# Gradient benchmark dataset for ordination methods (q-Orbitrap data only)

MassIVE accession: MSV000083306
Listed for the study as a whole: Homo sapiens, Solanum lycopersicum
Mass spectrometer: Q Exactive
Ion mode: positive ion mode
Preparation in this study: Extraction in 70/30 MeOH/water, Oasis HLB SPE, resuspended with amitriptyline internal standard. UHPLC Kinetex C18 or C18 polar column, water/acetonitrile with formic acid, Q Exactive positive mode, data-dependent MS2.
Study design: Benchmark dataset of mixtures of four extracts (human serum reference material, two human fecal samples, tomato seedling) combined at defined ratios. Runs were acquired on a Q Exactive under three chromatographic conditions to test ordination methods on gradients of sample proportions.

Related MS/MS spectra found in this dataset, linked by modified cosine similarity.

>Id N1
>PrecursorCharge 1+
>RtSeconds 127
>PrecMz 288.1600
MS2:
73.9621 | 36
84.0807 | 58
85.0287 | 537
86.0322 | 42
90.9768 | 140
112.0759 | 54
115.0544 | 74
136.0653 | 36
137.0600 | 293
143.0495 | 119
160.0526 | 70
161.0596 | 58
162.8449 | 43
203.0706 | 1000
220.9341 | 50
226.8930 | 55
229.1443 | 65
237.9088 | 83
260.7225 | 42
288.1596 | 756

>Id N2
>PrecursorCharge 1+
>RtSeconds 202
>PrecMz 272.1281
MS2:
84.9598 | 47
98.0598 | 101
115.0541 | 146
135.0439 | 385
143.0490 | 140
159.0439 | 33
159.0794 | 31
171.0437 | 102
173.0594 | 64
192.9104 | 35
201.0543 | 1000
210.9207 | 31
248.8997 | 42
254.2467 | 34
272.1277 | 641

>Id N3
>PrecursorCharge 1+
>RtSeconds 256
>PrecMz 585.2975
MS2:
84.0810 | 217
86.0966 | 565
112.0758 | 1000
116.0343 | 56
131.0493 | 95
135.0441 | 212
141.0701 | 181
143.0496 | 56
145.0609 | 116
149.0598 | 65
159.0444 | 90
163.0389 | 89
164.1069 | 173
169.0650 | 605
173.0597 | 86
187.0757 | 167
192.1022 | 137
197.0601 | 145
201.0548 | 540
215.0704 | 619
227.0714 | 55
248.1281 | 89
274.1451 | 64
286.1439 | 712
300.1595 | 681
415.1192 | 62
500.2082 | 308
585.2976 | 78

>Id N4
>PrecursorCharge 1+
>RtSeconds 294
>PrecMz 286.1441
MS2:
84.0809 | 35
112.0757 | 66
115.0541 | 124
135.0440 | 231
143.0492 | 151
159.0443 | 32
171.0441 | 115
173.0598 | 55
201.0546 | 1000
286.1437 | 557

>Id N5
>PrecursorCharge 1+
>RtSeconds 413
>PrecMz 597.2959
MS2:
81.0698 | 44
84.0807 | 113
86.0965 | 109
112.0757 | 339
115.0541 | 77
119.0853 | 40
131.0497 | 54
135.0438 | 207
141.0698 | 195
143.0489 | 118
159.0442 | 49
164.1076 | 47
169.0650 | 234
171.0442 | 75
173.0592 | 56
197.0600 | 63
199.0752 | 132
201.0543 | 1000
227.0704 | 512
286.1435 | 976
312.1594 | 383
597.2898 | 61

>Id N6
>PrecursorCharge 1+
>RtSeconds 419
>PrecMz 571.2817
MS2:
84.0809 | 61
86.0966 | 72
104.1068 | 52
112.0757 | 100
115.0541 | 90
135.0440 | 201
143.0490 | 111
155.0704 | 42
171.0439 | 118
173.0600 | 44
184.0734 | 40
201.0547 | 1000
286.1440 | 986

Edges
N2 to N4: +14.0160, +CH2
N4 to N6: +285.1376, +C17H19NO3
N4 to N1: +2.0159, +H2
N6 to N5: +26.0142, +C2H2
N3 to N5: +11.9984, +C

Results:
N4: Losses: C5H11N (piperidine) to 201.0546. Level 2: Piperine | C17H19NO3 | [M+H]+ | O=C(C=CC=Cc1ccc2c(c1)OCO2)N1CCCCC1
N2: Ion C16H18NO3+, likely [M+H]+ of C16H17NO3; structure open.
N6: Ion formula C34H39N2O6+; adduct and structure open. Class: Benzodioxoles.
N1: Ion formula C17H22NO3+; adduct and structure open.
N5: Ion formula C36H41N2O6+; adduct and structure open.
N3: Assigned ions: 300.1595 C18H22NO3+, 286.1439 C17H20NO3+, 215.0704 C13H11O3+, 169.0650 C12H9O+, 112.0758 C6H10NO+, 86.0966 C5H12N+. Ion C35H41N2O6+, likely [M+H]+ of C35H40N2O6; structure open.
